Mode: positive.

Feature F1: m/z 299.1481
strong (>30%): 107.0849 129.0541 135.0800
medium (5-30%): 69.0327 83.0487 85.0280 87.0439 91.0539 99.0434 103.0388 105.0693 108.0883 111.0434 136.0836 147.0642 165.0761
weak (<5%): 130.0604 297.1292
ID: Likely formula C15H22O6 ([M+H]+, ion C15H23O6+). Estimated probability 0.97. Retention 5.0 min.
Peak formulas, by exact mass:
- 69.0327 C4H5O+
- 83.0487 C5H7O+
- 85.0280 C4H5O2+
- 87.0439 C4H7O2+
- 91.0539 C7H7+
- 99.0434 C5H7O2+
- 103.0388 C4H7O3+ (loss of C11H16O3)
- 105.0693 C8H9+ (loss of C7H14O6)
- 107.0849 C8H11+ (loss of C7H12O6)
- 111.0434 C6H7O2+ (loss of C9H16O4)
- 129.0541 C6H9O3+ (loss of C9H14O3)
- 135.0800 C9H11O+ (loss of C6H12O5)
- 147.0642 C6H11O4+ (loss of C9H12O2)
- 165.0761 C6H13O5+ (loss of C9H10O)
Structure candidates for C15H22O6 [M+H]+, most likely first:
- Cc1ccc(C2OCC(O)C(C(O)C(O)CO)O2)cc1C: 14%
- Cc1ccc(C2OC(CO)C(O)C(C(O)CO)O2)cc1C: 11%
- Cc1ccc(C2OCC(O)C(C(O)C(O)CO)O2)c(C)c1: 5%
- other: 70%

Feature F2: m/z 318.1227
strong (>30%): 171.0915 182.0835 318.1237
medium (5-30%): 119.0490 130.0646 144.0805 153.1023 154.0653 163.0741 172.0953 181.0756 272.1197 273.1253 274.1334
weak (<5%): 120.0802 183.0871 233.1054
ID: Composition C19H16N3O2+; not identified further. Estimated probability 0.95. Retention 5.6 min.
Peak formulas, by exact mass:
- 119.0490 C8H7O+ (loss of C11H9N3O)
- 120.0802 C8H10N+ (loss of C11H6N2O2)
- 130.0646 C9H8N+ (loss of C10H8N2O2)
- 144.0805 C10H10N+ (loss of C9H6N2O2)
- 154.0653 C11H8N+ (loss of C8H8N2O2)
- 163.0741 C10H11O2+ (loss of C9H5N3)
- 171.0915 C11H11N2+ (loss of C8H5NO2)
- 181.0756 C12H9N2+ (loss of C7H7NO2)
- 182.0835 C12H10N2+•
- 233.1054 C16H13N2+ (loss of C3H3NO2)
- 273.1253 C18H15N3+•
- 274.1334 C18H16N3+ (loss of CO2)
- 318.1237 precursor

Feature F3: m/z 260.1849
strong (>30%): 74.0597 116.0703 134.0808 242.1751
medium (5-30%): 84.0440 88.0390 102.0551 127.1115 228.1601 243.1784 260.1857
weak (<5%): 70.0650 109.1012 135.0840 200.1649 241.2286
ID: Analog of Thr-C8:0 (CCCCCCCC(=O)NC(C(=O)O)C(C)O); mass difference +14.0157, +CH2. (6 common, 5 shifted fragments) Ion C13H26NO4+, neutral C13H25NO4. Probably one more CH2 (methylated form or homolog); the site is not known. Treat the relationship as a lead only. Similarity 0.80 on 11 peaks. Retention 7.3 min.
Peak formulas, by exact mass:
- 70.0650 C4H8N+ (loss of C9H18O4)
- 74.0597 C3H8NO+ (loss of C10H18O3)
- 84.0440 C4H6NO+ (loss of C9H20O3)
- 88.0390 C3H6NO2+ (loss of C10H20O2)
- 102.0551 C4H8NO2+ (loss of C9H18O2)
- 109.1012 C8H13+ (loss of C5H13NO4)
- 116.0703 C5H10NO2+ (loss of C8H16O2)
- 127.1115 C8H15O+ (loss of C5H11NO3)
- 134.0808 C5H12NO3+ (loss of C8H14O)
- 200.1649 C11H22NO2+ (loss of C2H4O2)
- 228.1601 C12H22NO3+ (loss of CH4O)
- 242.1751 C13H24NO3+ (loss of H2O)
- 260.1857 precursor

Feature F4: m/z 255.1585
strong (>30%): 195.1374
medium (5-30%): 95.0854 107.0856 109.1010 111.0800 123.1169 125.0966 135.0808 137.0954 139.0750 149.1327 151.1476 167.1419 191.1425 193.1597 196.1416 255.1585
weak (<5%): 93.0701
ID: Composition C14H23O4+; not identified further. Estimated probability 0.99. Retention 8.2 min.
Peak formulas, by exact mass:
- 93.0701 C7H9+ (loss of C7H14O4)
- 95.0854 C7H11+ (loss of C7H12O4)
- 107.0856 C8H11+ (loss of C6H12O4)
- 109.1010 C8H13+ (loss of C6H10O4)
- 111.0800 C7H11O+ (loss of C7H12O3)
- 123.1169 C9H15+ (loss of C5H8O4)
- 125.0966 C8H13O+ (loss of C6H10O3)
- 135.0808 C9H11O+ (loss of C5H12O3)
- 137.0954 C9H13O+ (loss of C5H10O3)
- 139.0750 C8H11O2+ (loss of C6H12O2)
- 149.1327 C11H17+ (loss of C3H6O4)
- 151.1476 C11H19+ (loss of C3H4O4)
- 167.1419 C11H19O+ (loss of C3H4O3)
- 191.1425 C13H19O+ (loss of CH2O2 + H2O)
- 193.1597 C13H21O+ (loss of CH2O3)
- 195.1374 C12H19O2+ (loss of C2H4O2)
- 255.1585 precursor

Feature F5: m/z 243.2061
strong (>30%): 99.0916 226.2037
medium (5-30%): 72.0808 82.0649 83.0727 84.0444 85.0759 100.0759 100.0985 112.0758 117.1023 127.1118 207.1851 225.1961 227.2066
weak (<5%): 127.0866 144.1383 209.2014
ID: Ion formula probably C13H27N2O2+. Estimated probability 0.75. Retention 8.9 min.
Peak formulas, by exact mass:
- 72.0808 C4H10N+ (loss of C9H17NO2)
- 82.0649 C5H8N+ (loss of C8H19NO2)
- 84.0444 C4H6NO+ (loss of C9H21NO)
- 85.0759 C4H9N2+ (loss of C9H18O2)
- 99.0916 C5H11N2+ (loss of C8H16O2)
- 100.0759 C5H10NO+ (loss of C8H17NO)
- 112.0758 C6H10NO+ (loss of C7H17NO)
- 117.1023 C5H13N2O+ (loss of C8H14O)
- 127.0866 C6H11N2O+ (loss of C7H16O)
- 127.1118 C8H15O+ (loss of C5H12N2O)
- 144.1383 C8H18NO+ (loss of C5H9NO)
- 207.1851 C13H23N2+ (loss of 2 H2O)
- 225.1961 C13H25N2O+ (loss of H2O)

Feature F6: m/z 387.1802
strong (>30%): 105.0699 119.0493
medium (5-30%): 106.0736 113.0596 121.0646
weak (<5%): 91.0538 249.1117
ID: Likely formula C22H26O6 ([M+H]+, ion C22H27O6+). Estimated probability 0.90. Retention 9.5 min.
Peak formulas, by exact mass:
- 91.0538 C7H7+
- 105.0699 C8H9+
- 113.0596 C6H9O2+
- 119.0493 C8H7O+
- 121.0646 C8H9O+
- 249.1117 C14H17O4+ (loss of C8H10O2)
Structure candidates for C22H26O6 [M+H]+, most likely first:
- Cc1ccc(C2OC3COC(c4ccc(C)cc4)OC3C(C(O)CO)O2)cc1: 51%
- Cc1ccc(C2OCC(C3OC(c4ccc(C)cc4)OC3C(O)CO)O2)cc1: 5%
- Cc1ccc(C2OCC(C(O)C(O)C3COC(c4ccc(C)cc4)O3)O2)cc1: 4%
- other: 40%

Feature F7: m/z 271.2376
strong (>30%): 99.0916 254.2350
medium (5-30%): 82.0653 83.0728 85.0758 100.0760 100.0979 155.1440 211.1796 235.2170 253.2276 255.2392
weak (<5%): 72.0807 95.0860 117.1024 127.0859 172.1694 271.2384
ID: Likely formula C15H30N2O2 ([M+H]+, ion C15H31N2O2+). Estimated probability 0.76. Retention 10.6 min.
Peak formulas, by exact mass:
- 72.0807 C4H10N+ (loss of C11H21NO2)
- 82.0653 C5H8N+ (loss of C10H23NO2)
- 85.0758 C4H9N2+ (loss of C11H22O2)
- 99.0916 C5H11N2+ (loss of C10H20O2)
- 100.0760 C5H10NO+ (loss of C10H21NO)
- 117.1024 C5H13N2O+ (loss of C10H18O)
- 172.1694 C10H22NO+ (loss of C5H9NO)
- 211.1796 C12H23N2O+ (loss of C3H8O)
- 235.2170 C15H27N2+ (loss of 2 H2O)
- 253.2276 C15H29N2O+ (loss of H2O)
- 271.2384 precursor

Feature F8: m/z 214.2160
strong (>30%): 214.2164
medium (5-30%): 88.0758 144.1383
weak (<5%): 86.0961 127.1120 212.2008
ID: Likely formula C13H27NO ([M+H]+, ion C13H28NO+). Estimated probability 1.00. Retention 10.7 min.
Peak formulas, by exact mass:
- 86.0961 C5H12N+ (loss of C8H16O)
- 88.0758 C4H10NO+ (loss of C9H18)
- 127.1120 C8H15O+ (loss of C5H13N)
- 144.1383 C8H18NO+ (loss of C5H10)
- 214.2164 precursor
Structure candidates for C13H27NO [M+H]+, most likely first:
- CCCCCCCC(=O)NCC(C)CC (in silico): 14%
- N-pentyloctanamide, CCCCCCCC(=O)NCCCCC: 10%
- N-(3-methylbutyl)octanamide, CCCCCCCC(=O)NCCC(C)C: 8%
- other: 68%

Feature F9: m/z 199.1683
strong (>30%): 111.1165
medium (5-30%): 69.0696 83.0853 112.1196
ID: Composition C12H23O2+; not identified further. Estimated probability 0.92. Retention 13.2 min.
Peak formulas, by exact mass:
- 69.0696 C5H9+ (loss of C7H14O2)
- 83.0853 C6H11+ (loss of C6H12O2)
- 111.1165 C8H15+ (loss of C4H8O2)

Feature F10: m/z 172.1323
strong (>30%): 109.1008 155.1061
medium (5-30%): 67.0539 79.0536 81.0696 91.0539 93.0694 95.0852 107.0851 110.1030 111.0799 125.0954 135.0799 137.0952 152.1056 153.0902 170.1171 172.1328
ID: Composition C9H18NO2+; not identified further. Estimated probability 1.00. Retention 13.4 min.
Peak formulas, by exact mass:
- 67.0539 C5H7+ (loss of C4H11NO2)
- 79.0536 C6H7+ (loss of C3H11NO2)
- 81.0696 C6H9+ (loss of C3H9NO2)
- 91.0539 C7H7+ (loss of C2H11NO2)
- 93.0694 C7H9+ (loss of C2H9NO2)
- 95.0852 C7H11+ (loss of C2H7NO2)
- 107.0851 C8H11+ (loss of CH7NO2)
- 109.1008 C8H13+ (loss of CH5NO2)
- 111.0799 C7H11O+ (loss of C2H7NO)
- 125.0954 C8H13O+ (loss of CH5NO)
- 137.0952 C9H13O+ (loss of H2O + NH3)
- 155.1061 C9H15O2+ (loss of NH3)
- 172.1328 precursor

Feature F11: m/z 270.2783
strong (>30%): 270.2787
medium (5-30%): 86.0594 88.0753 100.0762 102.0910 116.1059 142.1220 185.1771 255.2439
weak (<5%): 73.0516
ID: Likely formula C17H35NO ([M+H]+, ion C17H36NO+). Likely class: Fatty Acyls. Estimated probability 0.98. Retention 14.9 min.
Peak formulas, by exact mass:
- 86.0594 C4H8NO+ (loss of C13H28)
- 88.0753 C4H10NO+ (loss of C13H26)
- 100.0762 C5H10NO+ (loss of C12H26)
- 102.0910 C5H12NO+ (loss of C12H24)
- 116.1059 C6H14NO+ (loss of C11H22)
- 142.1220 C8H16NO+ (loss of C9H20)
- 270.2787 precursor
Structure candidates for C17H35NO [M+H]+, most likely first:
- N-Methyl hexadecanamide, CCCCCCCCCCCCCCCC(=O)NC: 24%
- other: 76%

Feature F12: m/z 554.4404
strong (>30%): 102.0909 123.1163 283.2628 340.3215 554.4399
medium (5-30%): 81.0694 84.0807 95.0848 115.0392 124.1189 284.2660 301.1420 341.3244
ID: Composition C32H60NO6+; not identified further. Estimated probability 0.96. Retention 15.1 min.
Peak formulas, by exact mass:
- 81.0694 C6H9+
- 84.0807 C5H10N+
- 95.0848 C7H11+
- 102.0909 C5H12NO+
- 115.0392 C5H7O3+
- 123.1163 C9H15+
- 283.2628 C18H35O2+
- 340.3215 C21H42NO2+
- 554.4399 precursor

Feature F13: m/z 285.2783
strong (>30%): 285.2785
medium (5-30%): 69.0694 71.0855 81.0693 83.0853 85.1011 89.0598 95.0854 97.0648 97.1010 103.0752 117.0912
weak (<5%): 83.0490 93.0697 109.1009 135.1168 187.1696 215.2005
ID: Composition C18H37O2+; not identified further. Estimated probability 1.00. Retention 17.1 min.
Peak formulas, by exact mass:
- 69.0694 C5H9+
- 71.0855 C5H11+
- 81.0693 C6H9+
- 83.0490 C5H7O+
- 83.0853 C6H11+
- 85.1011 C6H13+
- 93.0697 C7H9+ (loss of C11H28O2)
- 95.0854 C7H11+ (loss of C11H26O2)
- 97.0648 C6H9O+ (loss of C12H28O)
- 97.1010 C7H13+ (loss of C11H24O2)
- 103.0752 C5H11O2+ (loss of C13H26)
- 109.1009 C8H13+ (loss of C10H24O2)
- 117.0912 C6H13O2+ (loss of C12H24)
- 135.1168 C10H15+ (loss of C8H22O2)
- 187.1696 C11H23O2+ (loss of C7H14)
- 215.2005 C13H27O2+ (loss of C5H10)
- 285.2785 precursor

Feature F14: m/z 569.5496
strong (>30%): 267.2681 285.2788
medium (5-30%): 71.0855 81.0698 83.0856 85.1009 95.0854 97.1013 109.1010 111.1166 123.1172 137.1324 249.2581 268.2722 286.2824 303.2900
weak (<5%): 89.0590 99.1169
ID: Composition C36H73O4+; not identified further. Estimated probability 1.00. Retention 17.1 min.
Peak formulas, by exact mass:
- 71.0855 C5H11+
- 81.0698 C6H9+
- 83.0856 C6H11+
- 85.1009 C6H13+
- 95.0854 C7H11+
- 97.1013 C7H13+
- 109.1010 C8H13+
- 111.1166 C8H15+
- 123.1172 C9H15+
- 137.1324 C10H17+
- 249.2581 C18H33+
- 267.2681 C18H35O+
- 285.2788 C18H37O2+
- 303.2900 C18H39O3+

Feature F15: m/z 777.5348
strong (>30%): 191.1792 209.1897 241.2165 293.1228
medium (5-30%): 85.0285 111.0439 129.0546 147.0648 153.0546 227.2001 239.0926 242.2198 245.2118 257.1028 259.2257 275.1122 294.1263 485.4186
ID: Likely formula C41H76O13 ([M+H]+, ion C41H77O13+). Estimated probability 0.98. Retention 17.8 min.
Peak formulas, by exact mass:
- 85.0285 C4H5O2+
- 111.0439 C6H7O2+
- 129.0546 C6H9O3+
- 147.0648 C6H11O4+
- 153.0546 C8H9O3+
- 191.1792 C14H23+
- 209.1897 C14H25O+
- 227.2001 C14H27O2+
- 239.0926 C12H15O5+
- 241.2165 C15H29O2+
- 245.2118 C14H29O3+
- 257.1028 C12H17O6+
- 259.2257 C15H31O3+
- 275.1122 C12H19O7+
- 293.1228 C12H21O8+
- 485.4186 C29H57O5+

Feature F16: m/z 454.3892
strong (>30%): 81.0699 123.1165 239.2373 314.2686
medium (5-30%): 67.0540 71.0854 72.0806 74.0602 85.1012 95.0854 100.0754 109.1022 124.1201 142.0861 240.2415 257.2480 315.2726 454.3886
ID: Composition C27H52NO4+; not identified further. Estimated probability 0.96. Retention 18.8 min.
Peak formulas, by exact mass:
- 67.0540 C5H7+
- 71.0854 C5H11+
- 72.0806 C4H10N+
- 74.0602 C3H8NO+
- 81.0699 C6H9+
- 85.1012 C6H13+
- 95.0854 C7H11+
- 100.0754 C5H10NO+
- 123.1165 C9H15+
- 142.0861 C7H12NO2+
- 239.2373 C16H31O+
- 257.2480 C16H33O2+ (loss of C11H19NO2)
- 314.2686 C18H36NO3+ (loss of C9H16O)
- 454.3886 precursor

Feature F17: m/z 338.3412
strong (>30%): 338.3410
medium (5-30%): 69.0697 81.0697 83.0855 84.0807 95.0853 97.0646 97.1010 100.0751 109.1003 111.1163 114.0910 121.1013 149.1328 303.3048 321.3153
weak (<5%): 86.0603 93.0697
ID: [M+H]+ of FA 22:1 amide, C22H43NO. Estimated probability 0.93. Retention 19.6 min.
Peak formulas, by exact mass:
- 69.0697 C5H9+
- 81.0697 C6H9+
- 83.0855 C6H11+
- 84.0807 C5H10N+
- 86.0603 C4H8NO+
- 93.0697 C7H9+
- 95.0853 C7H11+
- 97.0646 C6H9O+
- 97.1010 C7H13+
- 100.0751 C5H10NO+
- 109.1003 C8H13+
- 111.1163 C8H15+
- 114.0910 C6H12NO+
- 121.1013 C9H13+
- 149.1328 C11H17+ (loss of C11H27NO)
- 303.3048 C22H39+ (loss of H2O + NH3)
- 321.3153 C22H41O+ (loss of NH3)
- 338.3410 precursor

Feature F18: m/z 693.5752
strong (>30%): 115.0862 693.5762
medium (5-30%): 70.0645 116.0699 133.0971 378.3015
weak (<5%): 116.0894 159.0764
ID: Likely formula C41H76N2O6 ([M+H]+, ion C41H77N2O6+). Estimated probability 0.95. Retention 21.3 min.
Peak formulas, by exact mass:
- 70.0645 C4H8N+
- 115.0862 C5H11N2O+
- 116.0699 C5H10NO2+
- 133.0971 C5H13N2O2+
- 159.0764 C6H11N2O3+
- 378.3015 C23H40NO3+
- 693.5762 precursor

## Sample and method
Species: Burkholderia cenocepacia
MS platform: impact II
Genotype: wild type
Strain: K56-2
Extract: ethyl acetate
Method: positive mode, impact II
Medium: M9 minimal medium
Data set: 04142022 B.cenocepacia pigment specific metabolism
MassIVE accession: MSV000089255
